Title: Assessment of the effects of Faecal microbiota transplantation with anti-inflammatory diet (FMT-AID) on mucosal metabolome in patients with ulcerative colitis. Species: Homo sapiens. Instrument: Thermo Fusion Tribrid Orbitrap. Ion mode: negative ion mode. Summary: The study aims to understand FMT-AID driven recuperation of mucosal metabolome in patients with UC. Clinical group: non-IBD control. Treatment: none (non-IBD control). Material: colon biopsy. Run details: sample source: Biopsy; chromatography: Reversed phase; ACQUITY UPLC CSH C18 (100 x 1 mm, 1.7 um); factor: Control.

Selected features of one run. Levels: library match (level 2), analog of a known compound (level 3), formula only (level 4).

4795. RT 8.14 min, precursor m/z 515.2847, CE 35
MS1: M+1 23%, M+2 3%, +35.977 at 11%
- S, >25%: 515.2808 [precursor] 468.2440 [C21H34N5O7- loss of CH5NO] 116.0709 [C5H10NO2-] 485.2706 [C21H37N6O7- loss of CH2O]
- M, 5-25%: 115.0505 [C4H7N2O2-] 498.2545 [C22H36N5O8- loss of NH3] 442.2649 [C20H36N5O6- loss of C2H3NO2] 325.1864 [C15H25N4O4-] 299.2436 [C15H31N4O2-] 497.2707 [C22H37N6O7- loss of H2O] 480.2438 [C22H34N5O7- loss of H2O + NH3] 210.1237 [C10H16N3O2-] 235.1074 [C12H15N2O3-] 256.1286 [C11H18N3O4-] 209.1283 [C11H17N2O2-]
- W, <5%: 472.2749 [C21H38N5O7- loss of HNCO] 145.0609 [C5H9N2O3-] 127.0505 [C5H7N2O2-] 228.1341 [C10H18N3O3-] 252.1340 [C12H18N3O3-] 142.0502 [C6H8NO3-] 97.0401 [C4H5N2O-]
-> C22H39N6O8-; most likely C22H40N6O8 as [M-H]-. No structure assigned. Likely class: Carboxylic acids and derivatives. (p = 0.98)

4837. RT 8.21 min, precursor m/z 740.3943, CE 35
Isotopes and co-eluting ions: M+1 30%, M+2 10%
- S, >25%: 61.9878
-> No confident match or formula.

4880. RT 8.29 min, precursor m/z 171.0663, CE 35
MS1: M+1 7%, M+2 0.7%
- S, >25%: 127.0756 [C7H11O2- loss of CO2] 126.8802
- M, 5-25%: 171.0653 [precursor]
-> C8H11O4-; most likely C8H12O4 as [M-H]-. No structure assigned. (p = 0.98).
Ranked candidates for C8H12O4 [M-H]-: 1,4-Cyclohexanedicarboxylic acid, O=C(O)C1CCC(C(=O)O)CC1, p=0.20; cyclohexane-1,1-dicarboxylic acid, O=C(O)C1(C(=O)O)CCCCC1, p=0.07; 1,2-Cyclohexanedicarboxylic acid, O=C(O)C1CCCCC1C(=O)O, p=0.06; 1,3-Cyclohexanedicarboxylic acid, O=C(O)C1CCCC(C(=O)O)C1, p=0.05; other, p=0.62

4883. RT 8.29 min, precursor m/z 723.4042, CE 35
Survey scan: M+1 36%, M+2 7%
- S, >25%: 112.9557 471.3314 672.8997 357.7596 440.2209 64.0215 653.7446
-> Not annotated.

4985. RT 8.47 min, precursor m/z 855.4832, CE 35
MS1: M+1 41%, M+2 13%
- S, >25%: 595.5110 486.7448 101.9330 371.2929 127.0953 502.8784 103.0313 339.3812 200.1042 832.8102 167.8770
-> Unassigned.

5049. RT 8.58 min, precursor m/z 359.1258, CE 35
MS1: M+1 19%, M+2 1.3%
- S, >25%: 315.1335 [C17H19N2O4- loss of CO2] 269.0014 243.1127 [C14H15N2O2-] 284.0246 270.0091 359.1229 [precursor]
- M, 5-25%: 146.0603 [C9H8NO-] 315.0429 271.1440 [C16H19N2O2- loss of C2O4] 150.0915 [C9H12NO-] 124.0760 [C7H10NO-] 215.1179 [C13H15N2O-] 287.1389 [C16H19N2O3- loss of C2O3] 148.0757 [C9H10NO-] 285.0322 243.1488 [C15H19N2O-] 241.0972 [C14H13N2O2-] 312.9913
- W, <5%: 147.0676 121.0525 328.0142 269.1284 [C16H17N2O2- loss of C2H2O4]
-> C18H19N2O6-; most likely C18H20N2O6 as [M-H]-. No structure assigned. Likely class: Tetrapyrroles and derivatives. (p = 0.92).
Ranked candidates for C18H20N2O6 [M-H]-: CC1=C(CCC(=O)O)C(=Cc2[nH]c(C=O)c(C)c2CCC(=O)O)NC1=O (in silico), p=0.12; other, p=0.88

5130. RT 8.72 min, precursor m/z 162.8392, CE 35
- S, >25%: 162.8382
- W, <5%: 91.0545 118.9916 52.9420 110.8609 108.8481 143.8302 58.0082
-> Unknown.

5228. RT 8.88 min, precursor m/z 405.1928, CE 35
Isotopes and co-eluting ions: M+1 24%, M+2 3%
- S, >25%: 329.1742 [C20H25O4- (piece *C(=O)C1(O)CCC2C3CCC4=CC(=O)CCC4(C)C3C(=O)CC21C)]
- M, 5-25%: 301.1794 [C19H25O3- (piece *C1(O)CCC2C3CCC4=CC(=O)CCC4(C)C3C(=O)CC21C)] 137.0599 [C8H9O2-] 311.1637 [C20H23O3- loss of C2H6O4]
-> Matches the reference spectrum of Cortisone. Formula C21H28O5, ion [M+HCOO]-, structure C1=C2CCC3C(C(=O)CC4(C)C3CCC4(O)C(=O)CO)C2(C)CCC1=O. Class: Steroids and steroid derivatives.

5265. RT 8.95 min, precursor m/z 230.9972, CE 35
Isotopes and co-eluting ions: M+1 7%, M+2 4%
- S, >25%: 151.0391 [C8H7O3- loss of SO3]
- M, 5-25%: 92.0261 [C6H4O-•] 136.0157 [C7H4O3-•] 230.9955 [precursor]
-> C8H7O6S-; most likely C8H8O6S as [M-H]-. No structure assigned. (p = 1.00).
Ranked candidates for C8H8O6S [M-H]-: methyl-4-hydroxybenzoate O-sulfate, COC(=O)c1ccc(OS(=O)(=O)O)cc1, p=0.49; Vanillin-4-sulfate, COc1cc(C=O)ccc1OS(=O)(=O)O, p=0.04; COC(=O)c1cccc(OS(=O)(=O)O)c1 (in silico), p=0.03; other, p=0.44

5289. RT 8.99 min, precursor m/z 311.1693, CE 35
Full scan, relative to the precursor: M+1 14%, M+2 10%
- S, >25%: 311.1671 [precursor] 183.0110 [C8H7O3S-]
- M, 5-25%: 174.9550 146.9603
- W, <5%: 184.0187 [C8H8O3S-•] 197.0265 [C9H9O3S-] 158.9775 116.9277
-> The ion is C17H27O3S-. Likely class: Benzene and substituted derivatives. (p = 1.00)

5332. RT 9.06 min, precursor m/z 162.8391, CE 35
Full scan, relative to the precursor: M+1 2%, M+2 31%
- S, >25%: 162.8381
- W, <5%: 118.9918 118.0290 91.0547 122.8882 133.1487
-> No confident match or formula.

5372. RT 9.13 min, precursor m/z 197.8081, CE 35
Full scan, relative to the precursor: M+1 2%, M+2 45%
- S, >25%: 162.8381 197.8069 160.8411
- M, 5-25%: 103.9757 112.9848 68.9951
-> No confident match or formula.

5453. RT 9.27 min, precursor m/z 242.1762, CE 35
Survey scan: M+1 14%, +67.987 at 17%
- S, >25%: 242.1749 [precursor] 181.1588 [C12H21O- loss of CH3NO2] 225.1484 [C13H21O3- loss of NH3]
- M, 5-25%: 224.1644 [C13H22NO2- loss of H2O]
- W, <5%: 198.1853 [C12H24NO- loss of CO2]
-> The ion is C13H24NO3-. Likely class: Fatty Acyls. (p = 1.00)

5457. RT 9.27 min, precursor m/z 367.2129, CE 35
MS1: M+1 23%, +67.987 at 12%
- S, >25%: 367.2095 [precursor]
- M, 5-25%: 305.2108 [C19H29O3- loss of CH2O3] 349.2000 [C20H29O5- loss of H2O] 321.0420 169.0860 [C9H13O3-] 189.1272 [C13H17O-] 187.8960 161.1325 [C12H17-] 114.9476 293.0470 106.8699 53.9110
-> The ion is C20H31O6-. (p = 0.94)

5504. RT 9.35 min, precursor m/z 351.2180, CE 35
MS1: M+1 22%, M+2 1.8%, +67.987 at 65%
- S, >25%: 271.2055 [C19H27O- loss of CH4O4] 315.1949 [C20H27O3- loss of 2 H2O] 189.1274 [C13H17O-] 333.2056 [C20H29O4- loss of H2O]
- M, 5-25%: 175.1118 [C12H15O-] 113.0965 [C7H13O-] 109.0652 [C7H9O-] 233.1172 [C14H17O3-] 235.1327 [C14H19O3-] 217.1587 [C15H21O-]
- W, <5%: 121.0650 [C8H9O-] 135.0807 [C9H11O-]
-> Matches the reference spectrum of Prostaglandin E2. Formula C20H32O5, ion [M-H]-, structure CCCCCC(O)C=CC1C(O)CC(=O)C1CC=CCCCC(=O)O. Alternative with the same formula: prostaglandin h2 (CCCCCC(O)C=CC1C2CC(OO2)C1CC=CCCCC(=O)O). (Fatty Acyls)

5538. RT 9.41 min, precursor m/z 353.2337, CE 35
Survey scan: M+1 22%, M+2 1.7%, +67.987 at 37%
- S, >25%: 335.2215 [C20H31O4- loss of H2O] 317.2110 [C20H29O3- loss of 2 H2O] 235.1328 [C14H19O3-] 273.2231
- M, 5-25%: 353.2317 [precursor] 191.1430 [C13H19O-] 113.0965 [C7H13O-] 109.0652 [C7H9O-] 221.1173 [C13H17O3-] 123.0808 [C8H11O-] 209.1170 [C12H17O3-] 137.0963 [C9H13O-] 271.2061 [C19H27O- loss of CH6O4]
- W, <5%: 163.1122 [C11H15O-] 189.1275 [C13H17O-] 219.1745 [C15H23O-]
-> [M-H]-, C20H34O5, CCCCCC(O)C=CC1C(O)CC(=O)C1CCCCCCC(=O)O, alprostadil [level 2] Could also be Prostaglandin H1 (CCCCCC(O)C=CC1C2CC(OO2)C1CCCCCCC(=O)O). Class: Lipids and lipid-like molecules > Fatty Acyls.

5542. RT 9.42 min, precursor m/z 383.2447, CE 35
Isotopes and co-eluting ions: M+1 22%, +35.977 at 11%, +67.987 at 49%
- S, >25%: 383.2419 [precursor]
- M, 5-25%: 187.1483 [C14H19-] 83.0496 [C5H7O-] 315.1945 [C20H27O3- loss of CH8O3] 215.1068 205.1591 [C14H21O-] 280.1507 105.0704 [C8H9-] 233.1171 189.1273 [C13H17O-] 271.2051 [C19H27O-]
- W, <5%: 283.1537 [C15H23O5-] 365.2317 [C21H33O5- loss of H2O] 222.1567 163.1119 [C11H15O-] 207.1014 [C12H15O3-] 333.2044 [C20H29O4- loss of CH6O2] 279.1457 245.1901 [C17H25O-] 151.1122 [C10H15O-] 81.0339 [C5H5O-] 351.2162 [C20H31O5- loss of CH4O]
-> The ion is C21H35O6-. Likely class: Fatty Acyls. (p = 0.99)

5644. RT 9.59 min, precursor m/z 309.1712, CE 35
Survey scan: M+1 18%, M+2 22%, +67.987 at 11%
- S, >25%: 209.1536 [C13H21O2-] 152.0833 [C9H12O2-•] 309.1693 [precursor] 99.0081 [C4H3O3-]
- M, 5-25%: 151.0392 [C8H7O3-] 265.1796 [C16H25O3- loss of CO2] 252.0991 190.0989 208.1093 291.1588 [C17H23O4- loss of H2O] 247.1691 [C16H23O2- loss of CH2O3]
- W, <5%: 193.0860 [C11H13O3-]
-> The ion is C17H25O5-. (p = 1.00)

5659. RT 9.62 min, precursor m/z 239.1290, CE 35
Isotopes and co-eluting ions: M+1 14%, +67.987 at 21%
- S, >25%: 195.1380 [C12H19O2- loss of CO2] 154.0626 [C8H10O3-•]
- M, 5-25%: 139.0392 [C7H7O3-] 167.1432 [C11H19O- loss of C2O3] 101.0601 [C5H9O2-] 223.0270
- W, <5%: 138.0679 239.1275 [precursor] 179.1068 [C11H15O2- loss of C2H4O2] 111.0809 [C7H11O-] 109.0652 [C7H9O-]
-> The ion is C13H19O4-. (p = 0.99)

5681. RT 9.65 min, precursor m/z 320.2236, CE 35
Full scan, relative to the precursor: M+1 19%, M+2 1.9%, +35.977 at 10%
- S, >25%: 320.2214 [precursor] 100.0397 [C4H6NO2-]
- M, 5-25%: 102.0554 [C4H8NO2-]
- W, <5%: 110.0238 [C5H4NO2-] 82.0290 [C4H4NO-]
-> C19H30NO3-; most likely C19H31NO3 as [M-H]-. No structure assigned. Likely class: Benzene and substituted derivatives. (p = 0.98).
Ranked candidates for C19H31NO3 [M-H]-: CC(C)(C)c1cc(CCC(=O)NCCO)cc(C(C)(C)C)c1O, p=0.49; other, p=0.51
